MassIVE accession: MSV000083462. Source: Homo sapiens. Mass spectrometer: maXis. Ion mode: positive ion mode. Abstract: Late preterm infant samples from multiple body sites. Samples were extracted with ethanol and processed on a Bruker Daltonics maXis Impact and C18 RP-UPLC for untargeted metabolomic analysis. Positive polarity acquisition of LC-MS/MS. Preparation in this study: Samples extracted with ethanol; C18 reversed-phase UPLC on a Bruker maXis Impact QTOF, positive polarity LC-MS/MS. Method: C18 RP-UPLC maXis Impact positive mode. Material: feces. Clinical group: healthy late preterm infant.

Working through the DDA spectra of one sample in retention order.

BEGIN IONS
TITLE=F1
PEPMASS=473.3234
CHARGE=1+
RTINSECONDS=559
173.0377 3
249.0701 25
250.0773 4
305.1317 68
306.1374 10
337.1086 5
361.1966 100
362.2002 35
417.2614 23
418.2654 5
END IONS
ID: Likely formula C29H45O3P ([M+H]+, ion C29H46O3P+). Likely class: Benzene and substituted derivatives. (p = 0.94).
Fragment ions: 361.1966 C21H30O3P+; 305.1317 C17H22O3P+
Possible structures for C29H45O3P [M+H]+ (probability): CC(C)(C)c1ccc(OP(C)(=O)Oc2ccc(C(C)(C)C)cc2C(C)(C)C)c(C(C)(C)C)c1, p=0.25; bis(2,4-ditert-butylphenyl) methyl phosphite, COP(Oc1ccc(C(C)(C)C)cc1C(C)(C)C)Oc1ccc(C(C)(C)C)cc1C(C)(C)C, p=0.14; Cc1cc(C(C)(C)C)c(OP(O)Oc2ccc(C(C)(C)C)cc2C(C)(C)C)c(C(C)(C)C)c1, p=0.11; none of these, p=0.50

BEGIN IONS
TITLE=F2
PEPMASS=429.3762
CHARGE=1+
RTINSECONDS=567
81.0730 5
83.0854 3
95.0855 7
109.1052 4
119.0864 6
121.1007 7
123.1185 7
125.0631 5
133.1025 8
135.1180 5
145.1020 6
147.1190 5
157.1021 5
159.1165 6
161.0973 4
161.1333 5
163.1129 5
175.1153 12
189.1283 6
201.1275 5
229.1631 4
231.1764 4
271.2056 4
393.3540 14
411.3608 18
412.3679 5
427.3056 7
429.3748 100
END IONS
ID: The ion is C29H49O2+. (p = 0.98).
Fragment ions: 429.3748 precursor; 411.3608 C29H47O+ (loss of H2O); 393.3540 C29H45+ (loss of 2 H2O); 271.2056 C19H27O+; 231.1764 C16H23O+; 201.1275 C14H17O+; 189.1283 C13H17O+; 163.1129 C11H15O+; 161.1333 C12H17+; 161.0973 C11H13O+; 159.1165 C12H15+; 157.1021 C12H13+; 145.1020 C11H13+; 135.1180 C10H15+; 133.1025 C10H13+; 123.1185 C9H15+; 121.1007 C9H13+; 119.0864 C9H11+; 95.0855 C7H11+; 83.0854 C6H11+
Possible structures for C29H48O2 [M+H]+ (probability): Stigmastane-3,6-dione, CCC(CCC(C)C1CCC2C3CC(=O)C4CC(=O)CCC4(C)C3CCC12C)C(C)C, p=0.13; CCC(CCC(C)C1CCC2C3C(=O)C=C4CC(O)CCC4(C)C3CCC12C)C(C)C, p=0.08; none of these, p=0.79

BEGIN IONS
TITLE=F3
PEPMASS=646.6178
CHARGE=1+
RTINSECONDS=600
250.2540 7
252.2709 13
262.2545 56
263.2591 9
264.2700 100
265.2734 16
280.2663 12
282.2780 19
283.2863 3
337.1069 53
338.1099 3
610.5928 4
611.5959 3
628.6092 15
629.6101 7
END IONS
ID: Likely formula C42H79NO3 ([M+H]+, ion C42H80NO3+). (p = 0.98).
Fragment ions: 628.6092 C42H78NO2+ (loss of H2O); 282.2780 C18H36NO+; 280.2663 C18H34NO+; 264.2700 C18H34N+; 262.2545 C18H32N+; 252.2709 C17H34N+; 250.2540 C17H32N+

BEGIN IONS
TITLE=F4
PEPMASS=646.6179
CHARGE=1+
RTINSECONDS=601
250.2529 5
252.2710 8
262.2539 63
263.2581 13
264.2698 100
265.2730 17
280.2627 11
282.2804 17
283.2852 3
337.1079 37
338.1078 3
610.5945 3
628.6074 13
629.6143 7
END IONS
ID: Likely formula C42H79NO3 ([M+H]+, ion C42H80NO3+). (p = 0.98).
Fragment ions: 628.6074 C42H78NO2+ (loss of H2O); 282.2804 C18H36NO+; 280.2627 C18H34NO+; 264.2698 C18H34N+; 262.2539 C18H32N+; 252.2710 C17H34N+; 250.2529 C17H32N+

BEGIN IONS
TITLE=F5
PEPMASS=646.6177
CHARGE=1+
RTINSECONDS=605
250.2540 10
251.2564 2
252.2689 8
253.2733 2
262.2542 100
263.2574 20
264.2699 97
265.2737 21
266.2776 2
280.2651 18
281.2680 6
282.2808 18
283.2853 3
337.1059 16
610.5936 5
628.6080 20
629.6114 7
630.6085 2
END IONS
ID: Likely formula C42H79NO3 ([M+H]+, ion C42H80NO3+). (p = 0.98).
Fragment ions: 628.6080 C42H78NO2+ (loss of H2O); 610.5936 C42H76NO+ (loss of 2 H2O); 282.2808 C18H36NO+; 280.2651 C18H34NO+; 264.2699 C18H34N+; 262.2542 C18H32N+; 252.2689 C17H34N+; 250.2540 C17H32N+

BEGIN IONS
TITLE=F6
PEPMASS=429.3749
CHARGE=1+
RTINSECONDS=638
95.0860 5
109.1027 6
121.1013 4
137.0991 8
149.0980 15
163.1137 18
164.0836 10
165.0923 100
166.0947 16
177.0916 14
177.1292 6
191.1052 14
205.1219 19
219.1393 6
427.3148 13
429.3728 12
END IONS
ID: The ion is C29H49O2+. Likely class: Prenol lipids. (p = 0.98).
Fragment ions: 429.3728 precursor; 219.1393 C14H19O2+; 205.1219 C13H17O2+; 191.1052 C12H15O2+; 177.1292 C12H17O+; 177.0916 C11H13O2+; 165.0923 C10H13O2+; 121.1013 C9H13+; 109.1027 C8H13+; 95.0860 C7H11+
Possible structures for C29H48O2 [M+H]+ (probability): Cc1c(C)c2c(c(C)c1O)CCC(C)(C=CCC(C)CCCC(C)CCCC(C)C)O2, p=0.26; none of these, p=0.74
